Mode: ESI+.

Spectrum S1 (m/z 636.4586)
636.456 11 C33H67NO8P+ (precursor)
619.227 7
563.068 6
523.182 6
493.409 7
469.116 7
337.109 8
323.314 9
317.307 20
251.098 6
239.105 6 C9H20O5P+
211.089 7
185.076 18
184.071 100
145.047 6
133.099 7
125.001 13 C2H6O4P+
119.083 10
105.068 6
94.059 9
84.945 7
82.943 7
[M+H]+ of PC 25:0, C33H66NO8P (rule-based lipid annotation). tR 483 s.

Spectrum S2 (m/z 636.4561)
593.284 11
552.323 10
528.338 10
389.174 11
376.726 11
372.010 11
365.247 10 C18H38O5P+
360.235 9
322.297 10
321.249 10
320.237 9
312.754 9
213.116 12
213.072 9
210.108 9
184.073 100 C5H15NO4P+
164.935 9
150.043 12
146.107 10
145.040 10
125.008 9
86.090 10
PC 25:0, C33H66NO8P, [M+H]+; phosphatidylcholine by its class-specific fragments. Sum composition; the individual chains are not resolved. tR 485 s.

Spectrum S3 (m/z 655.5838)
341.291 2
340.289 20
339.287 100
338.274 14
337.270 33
Ion formula C38H80NaO6+; adduct and structure open. tR 485 s.

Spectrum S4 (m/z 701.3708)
701.370 100 C41H46FN8O2+ (precursor)
699.353 4
687.454 5
575.244 5
539.322 5
505.084 4
493.793 4
476.298 5
457.237 4
417.226 5
359.216 4
297.062 5
264.238 11
263.235 7
249.189 5
227.186 5 C11H23N4O+
187.074 4
171.066 4
163.066 4 C9H8FN2+
150.134 4
123.080 4
119.085 4
Ion C41H46FN8O2+; neutral C41H45FN8O2, RDBE 23; structure open. tR 356 s.

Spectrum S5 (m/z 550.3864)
550.386 21 C28H57NO7P+ (precursor)
461.263 21
444.263 12
440.784 10
382.283 9
367.327 15
364.723 10
357.245 10
297.179 10
207.994 14
189.978 10
186.088 14 C5H17NO4P+
185.076 10
184.071 100
147.048 11
139.971 10
132.998 10
124.996 17
113.009 10
110.092 10
104.106 22 C5H14NO+
86.095 10 C5H12N+
Level 3: LPC 20:1 | C28H56NO7P | [M+H]+. tR 432 s.

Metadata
Sample origin: Porites
Mass spectrometer: maXis
Study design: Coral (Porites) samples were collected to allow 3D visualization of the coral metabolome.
Sample metadata: material: coral tissue
Dataset: 3D Coral Metabolomics
